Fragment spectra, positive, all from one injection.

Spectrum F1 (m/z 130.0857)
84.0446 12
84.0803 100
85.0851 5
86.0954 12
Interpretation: Likely formula C6H11NO2 ([M+H]+, ion C6H12NO2+). Retention 0.4 min.
Structure candidates for C6H11NO2 [M+H]+, most likely first: Pipecolic acid, O=C(O)C1CCCCN1, p=19% | N-Methyl-L-proline, CN1CCCC1C(=O)O, p=5% | cycloleucine, NC1(C(=O)O)CCCC1, p=3% | none of these, p=73%

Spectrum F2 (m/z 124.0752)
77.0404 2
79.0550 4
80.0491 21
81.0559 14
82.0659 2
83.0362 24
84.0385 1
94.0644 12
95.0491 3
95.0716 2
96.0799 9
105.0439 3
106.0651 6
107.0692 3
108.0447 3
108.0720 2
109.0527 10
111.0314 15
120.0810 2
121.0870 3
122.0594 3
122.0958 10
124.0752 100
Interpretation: Fragment formulas: 106.0651 C7H8N+, 96.0799 C6H10N+, 95.0491 C6H7O+, 94.0644 C6H8N+, 80.0491 C5H6N+, 79.0550 C6H7+. Likely formula C7H9NO ([M+H]+, ion C7H10NO+). Likely class: Pyridines and derivatives. Retention 0.4 min.

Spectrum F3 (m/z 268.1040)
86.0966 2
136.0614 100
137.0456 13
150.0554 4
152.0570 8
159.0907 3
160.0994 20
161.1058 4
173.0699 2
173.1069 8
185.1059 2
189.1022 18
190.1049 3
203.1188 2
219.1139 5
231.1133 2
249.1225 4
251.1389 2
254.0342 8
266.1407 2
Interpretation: Fragments: 152.0570 C5H6N5O+, 137.0456 C5H5N4O+. Likely formula C10H13N5O4 ([M+H]+, ion C10H14N5O4+). Retention 0.4 min.
Structure candidates for C10H13N5O4 [M+H]+, most likely first: Adenosine, Nc1ncnc2c1ncn2C1OC(CO)C(O)C1O, p=36% | 2-(hydroxymethyl)-5-(2-imino-1H-purin-9-yl)oxolane-3,4-diol, N=c1nc2c(c[nH]1)ncn2C1OC(CO)C(O)C1O, p=3% | none of these, p=61%

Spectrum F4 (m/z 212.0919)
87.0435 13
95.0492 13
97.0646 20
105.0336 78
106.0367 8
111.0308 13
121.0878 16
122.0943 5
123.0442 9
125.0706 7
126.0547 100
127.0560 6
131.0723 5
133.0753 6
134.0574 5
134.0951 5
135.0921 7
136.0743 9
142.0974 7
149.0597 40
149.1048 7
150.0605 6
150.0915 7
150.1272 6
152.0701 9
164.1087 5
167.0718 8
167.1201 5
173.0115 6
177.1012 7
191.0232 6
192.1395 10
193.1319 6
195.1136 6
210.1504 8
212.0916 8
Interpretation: Fragments: 149.0597 C9H9O2+, 126.0547 C6H8NO2+, 105.0336 C7H5O+, 97.0646 C6H9O+. Likely formula C10H13NO4 ([M+H]+, ion C10H14NO4+). Retention 0.5 min.

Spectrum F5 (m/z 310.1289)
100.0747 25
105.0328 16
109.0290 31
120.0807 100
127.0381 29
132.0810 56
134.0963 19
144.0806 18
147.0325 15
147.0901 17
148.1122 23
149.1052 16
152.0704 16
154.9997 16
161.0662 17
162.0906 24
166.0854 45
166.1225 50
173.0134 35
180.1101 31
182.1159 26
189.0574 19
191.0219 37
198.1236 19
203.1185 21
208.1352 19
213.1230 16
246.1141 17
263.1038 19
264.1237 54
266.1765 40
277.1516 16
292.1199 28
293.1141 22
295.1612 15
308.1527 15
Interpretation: Peaks explained: 264.1237 C14H18NO4+, 132.0810 C9H10N+, 120.0807 C8H10N+. Ion formula C15H20NO6+; adduct and structure open. Retention 0.5 min.

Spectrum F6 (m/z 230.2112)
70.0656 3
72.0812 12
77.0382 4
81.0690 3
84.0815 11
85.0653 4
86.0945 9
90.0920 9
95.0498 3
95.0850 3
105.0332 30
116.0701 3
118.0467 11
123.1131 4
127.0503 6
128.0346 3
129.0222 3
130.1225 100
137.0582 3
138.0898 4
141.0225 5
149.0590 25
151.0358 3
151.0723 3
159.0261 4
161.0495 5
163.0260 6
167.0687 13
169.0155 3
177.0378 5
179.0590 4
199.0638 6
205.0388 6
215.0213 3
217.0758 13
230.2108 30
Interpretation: Assigned ions: 130.1225 C7H16NO+, 90.0920 C4H12NO+, 85.0653 C5H9O+, 84.0815 C5H10N+, 72.0812 C4H10N+. Likely formula C13H27NO2 ([M+H]+, ion C13H28NO2+). Retention 0.9 min.
Structure candidates for C13H27NO2 [M+H]+, most likely first: 1-(2-hydroxybutyl)-2,2,6,6-tetramethylpiperidin-4-ol, CCC(O)CN1C(C)(C)CC(O)CC1(C)C, p=15% | 1-(4-hydroxybutyl)-2,2,6,6-tetramethylpiperidin-4-ol, CC1(C)CC(O)CC(C)(C)N1CCCCO, p=5% | none of these, p=80%

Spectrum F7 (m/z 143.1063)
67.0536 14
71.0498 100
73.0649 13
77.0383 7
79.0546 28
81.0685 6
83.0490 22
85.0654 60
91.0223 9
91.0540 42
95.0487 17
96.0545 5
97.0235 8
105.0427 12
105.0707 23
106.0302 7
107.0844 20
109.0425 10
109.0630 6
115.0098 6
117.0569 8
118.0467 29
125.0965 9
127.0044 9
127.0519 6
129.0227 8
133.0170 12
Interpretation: Fragment formulas: 85.0654 C5H9O+, 71.0498 C4H7O+. Ion formula C8H15O2+; adduct and structure open. Retention 1.0 min.

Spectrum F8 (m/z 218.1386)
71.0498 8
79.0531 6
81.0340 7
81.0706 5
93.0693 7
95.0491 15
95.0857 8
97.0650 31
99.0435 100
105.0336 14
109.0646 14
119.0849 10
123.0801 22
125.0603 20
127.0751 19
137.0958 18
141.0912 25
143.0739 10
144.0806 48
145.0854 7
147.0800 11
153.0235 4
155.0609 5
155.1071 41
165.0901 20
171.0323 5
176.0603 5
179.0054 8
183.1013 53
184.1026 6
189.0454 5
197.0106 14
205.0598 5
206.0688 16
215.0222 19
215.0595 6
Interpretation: Fragments: 183.1013 C10H15O3+, 155.1071 C9H15O2+, 141.0912 C8H13O2+, 123.0801 C8H11O+, 99.0435 C5H7O2+, 97.0650 C6H9O+. Likely formula C10H16O4 ([M+NH4]+, ion C10H20NO4+). Retention 1.5 min.
Structure candidates for C10H16O4 [M+NH4]+, most likely first: 6,9-dioxo-decanoic acid, CC(=O)CCC(=O)CCCCC(=O)O, p=32% | 4-acetyl-4-hydroxyoctane-2,7-dione, CC(=O)CCC(O)(CC(C)=O)C(C)=O, p=3% | none of these, p=65%

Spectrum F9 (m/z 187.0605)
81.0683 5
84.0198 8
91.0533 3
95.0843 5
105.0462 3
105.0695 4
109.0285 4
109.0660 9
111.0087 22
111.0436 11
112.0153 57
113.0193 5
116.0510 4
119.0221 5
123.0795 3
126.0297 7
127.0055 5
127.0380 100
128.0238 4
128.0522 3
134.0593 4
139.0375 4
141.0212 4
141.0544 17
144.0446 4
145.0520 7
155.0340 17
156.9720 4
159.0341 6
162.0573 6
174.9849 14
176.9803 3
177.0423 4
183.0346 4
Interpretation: Main product ions: 155.0340 C7H7O4+, 141.0544 C7H9O3+, 127.0380 C6H7O3+, 111.0087 C5H3O3+. Likely formula C8H10O5 ([M+H]+, ion C8H11O5+). Retention 1.8 min.
Structure candidates for C8H10O5 [M+H]+, most likely first: COC1=CC(=O)C(OC)(OC)C1=O (in silico), p=9% | COC1=CC(=O)C(O)C(OC)C1=O (in silico), p=3% | none of these, p=88%

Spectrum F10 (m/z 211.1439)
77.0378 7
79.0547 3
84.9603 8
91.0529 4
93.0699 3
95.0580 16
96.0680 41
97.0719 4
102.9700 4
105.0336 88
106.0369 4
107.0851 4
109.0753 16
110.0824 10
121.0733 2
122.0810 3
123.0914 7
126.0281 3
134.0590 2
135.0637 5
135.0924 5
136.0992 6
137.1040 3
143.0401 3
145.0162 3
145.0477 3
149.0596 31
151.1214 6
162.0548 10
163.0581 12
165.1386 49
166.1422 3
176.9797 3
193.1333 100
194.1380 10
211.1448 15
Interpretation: Fragments: 193.1333 C11H17N2O+, 165.1386 C10H17N2+, 109.0753 C6H9N2+, 105.0336 C7H5O+. Likely formula C11H18N2O2 ([M+H]+, ion C11H19N2O2+). Retention 1.8 min.
Structure candidates for C11H18N2O2 [M+H]+, most likely first: 8-(1H-imidazol-2-yl)octanoic acid, O=C(O)CCCCCCCc1ncc[nH]1, p=14% | 8-(1H-imidazol-5-yl)octanoic acid, O=C(O)CCCCCCCc1cnc[nH]1, p=7% | 7-(1-methylimidazol-2-yl)heptanoic acid, Cn1ccnc1CCCCCCC(=O)O, p=4% | none of these, p=75%

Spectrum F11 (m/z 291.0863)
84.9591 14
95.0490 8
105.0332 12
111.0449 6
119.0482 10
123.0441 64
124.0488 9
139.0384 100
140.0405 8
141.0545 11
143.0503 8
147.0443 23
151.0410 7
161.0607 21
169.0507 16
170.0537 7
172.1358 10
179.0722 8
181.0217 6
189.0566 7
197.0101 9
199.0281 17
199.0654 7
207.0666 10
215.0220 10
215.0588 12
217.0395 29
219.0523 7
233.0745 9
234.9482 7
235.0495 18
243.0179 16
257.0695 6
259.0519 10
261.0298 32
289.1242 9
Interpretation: Fragment formulas: 139.0384 C7H7O3+, 123.0441 C7H7O2+. Ion formula C15H15O6+; adduct and structure open. Retention 1.8 min.
Structure candidates for C15H14O6 [M+H]+, most likely first: epicatechin, Oc1cc(O)c2c(c1)OC(c1ccc(O)c(O)c1)C(O)C2, p=26% | 3`,4,4`,5,7-Pentahydroxyflavan, Oc1cc(O)c2c(c1)OC(c1ccc(O)c(O)c1)CC2O, p=7% | none of these, p=67%

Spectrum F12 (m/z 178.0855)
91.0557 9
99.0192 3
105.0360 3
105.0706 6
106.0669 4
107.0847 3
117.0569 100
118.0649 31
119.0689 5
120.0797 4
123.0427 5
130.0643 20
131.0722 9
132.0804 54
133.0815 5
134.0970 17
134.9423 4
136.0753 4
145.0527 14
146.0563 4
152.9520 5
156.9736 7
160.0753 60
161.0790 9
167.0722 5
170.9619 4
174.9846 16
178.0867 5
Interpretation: Assigned ions: 160.0753 C10H10NO+, 134.0970 C9H12N+, 132.0804 C9H10N+, 130.0643 C9H8N+, 120.0797 C8H10N+, 118.0649 C8H8N+. Level 3: related to the [M+H]+ ion of 1-Methylindole-3-carboxylic acid, Cn1cc(C(=O)O)c2ccccc21, with +H2 (+2.0157 Da). That gives C10H11NO2 ([M+H]+). The link is tentative. Retention 1.9 min.

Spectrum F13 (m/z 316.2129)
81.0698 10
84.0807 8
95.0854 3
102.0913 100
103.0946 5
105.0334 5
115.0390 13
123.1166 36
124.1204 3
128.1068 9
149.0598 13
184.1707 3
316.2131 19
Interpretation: Assigned ions: 123.1166 C9H15+, 102.0913 C5H12NO+. Likely formula C16H29NO5 ([M+H]+, ion C16H30NO5+). Likely class: Fatty Acyls. Retention 2.3 min.
Structure candidates for C16H29NO5 [M+H]+, most likely first: COC(=O)CCC(=O)OCCN1C(C)(C)CC(O)CC1(C)C, p=11% | CC1(C)CC(OC(=O)CCCC(=O)O)CC(C)(C)N1CCO (in silico), p=3% | COC(=O)CCC(=O)OC1CC(C)(C)N(CCO)C(C)(C)C1 (in silico), p=3% | none of these, p=83%

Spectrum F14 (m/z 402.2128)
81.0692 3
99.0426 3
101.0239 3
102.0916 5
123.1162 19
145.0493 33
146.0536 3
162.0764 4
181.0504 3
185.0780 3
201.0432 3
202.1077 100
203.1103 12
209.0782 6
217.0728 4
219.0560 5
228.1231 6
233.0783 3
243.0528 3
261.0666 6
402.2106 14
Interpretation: Assigned ions: 228.1231 C11H18NO4+, 202.1077 C9H16NO4+, 145.0493 C6H9O4+, 123.1162 C9H15+. Likely formula C19H31NO8 ([M+H]+, ion C19H32NO8+). Retention 2.3 min.
Structure candidates for C19H31NO8 [M+H]+, most likely first: CC1(C)CC(OC(=O)CCC(=O)O)CC(C)(C)N1CCOC(=O)CCC(=O)O (in silico), p=22% | none of these, p=78%

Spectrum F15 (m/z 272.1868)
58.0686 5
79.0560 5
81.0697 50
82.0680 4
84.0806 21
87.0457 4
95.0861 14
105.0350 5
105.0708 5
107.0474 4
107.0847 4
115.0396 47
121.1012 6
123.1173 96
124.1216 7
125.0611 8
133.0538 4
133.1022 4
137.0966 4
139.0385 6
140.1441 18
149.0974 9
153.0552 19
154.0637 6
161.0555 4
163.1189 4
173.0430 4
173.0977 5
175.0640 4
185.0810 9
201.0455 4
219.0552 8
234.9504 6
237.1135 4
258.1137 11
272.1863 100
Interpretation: Fragment formulas: 123.1173 C9H15+, 115.0396 C5H7O3+, 81.0697 C6H9+. Likely formula C14H25NO4 ([M+H]+, ion C14H26NO4+). Retention 2.5 min.
Structure candidates for C14H25NO4 [M+H]+, most likely first: COC(=O)CCC(=O)OC1CC(C)(C)NC(C)(C)C1, p=38% | CC1(C)CC(OC(=O)CCCC(=O)O)CC(C)(C)N1, p=37% | none of these, p=25%

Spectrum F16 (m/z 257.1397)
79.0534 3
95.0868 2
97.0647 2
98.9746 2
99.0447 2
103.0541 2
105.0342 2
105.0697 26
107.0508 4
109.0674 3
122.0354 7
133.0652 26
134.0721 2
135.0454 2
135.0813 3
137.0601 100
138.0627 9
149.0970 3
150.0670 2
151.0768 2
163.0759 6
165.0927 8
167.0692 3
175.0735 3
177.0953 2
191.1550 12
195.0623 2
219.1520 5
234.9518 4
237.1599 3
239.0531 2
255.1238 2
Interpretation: Fragment formulas: 165.0927 C10H13O2+, 137.0601 C8H9O2+, 133.0652 C9H9O+, 105.0697 C8H9+. Likely formula C13H20O5 ([M+H]+, ion C13H21O5+). Retention 2.6 min.
Structure candidates for C13H20O5 [M+H]+, most likely first: 2-[4-(3-Hydroxypropyl)-2-methoxyphenoxy]-1,3-propanediol, COc1cc(CCCO)ccc1OC(CO)CO, p=50% | none of these, p=50%

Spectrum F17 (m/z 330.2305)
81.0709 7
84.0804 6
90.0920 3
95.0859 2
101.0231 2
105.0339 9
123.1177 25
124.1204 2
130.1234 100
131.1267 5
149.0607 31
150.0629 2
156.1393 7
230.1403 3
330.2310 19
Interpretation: Assigned ions: 149.0607 C9H9O2+, 130.1234 C7H16NO+, 123.1177 C9H15+, 105.0339 C7H5O+. Likely formula C17H31NO5 ([M+H]+, ion C17H32NO5+). Retention 2.7 min.

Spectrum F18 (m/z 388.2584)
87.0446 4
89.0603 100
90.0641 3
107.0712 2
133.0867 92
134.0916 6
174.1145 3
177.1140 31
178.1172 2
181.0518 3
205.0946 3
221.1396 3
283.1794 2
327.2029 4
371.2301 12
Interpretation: Fragment formulas: 371.2301 C16H35O9+, 177.1140 C8H17O4+, 133.0867 C6H13O3+, 89.0603 C4H9O2+. Best structure, with high confidence: Octaethylene glycol, OCCOCCOCCOCCOCCOCCOCCOCCO (C16H34O9, [M+NH4]+). Retention 2.8 min.
Structure candidates for C16H34O9 [M+NH4]+, most likely first: Octaethylene glycol, OCCOCCOCCOCCOCCOCCOCCOCCO, p=93% | none of these, p=7%

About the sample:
Organism: Homo sapiens
MS platform: impact
Method: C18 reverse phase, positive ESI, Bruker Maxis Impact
Material: feces
Extract: methanol-water (1:1)
Clinical group: healthy
Dataset: SEED Grants - - Fecal
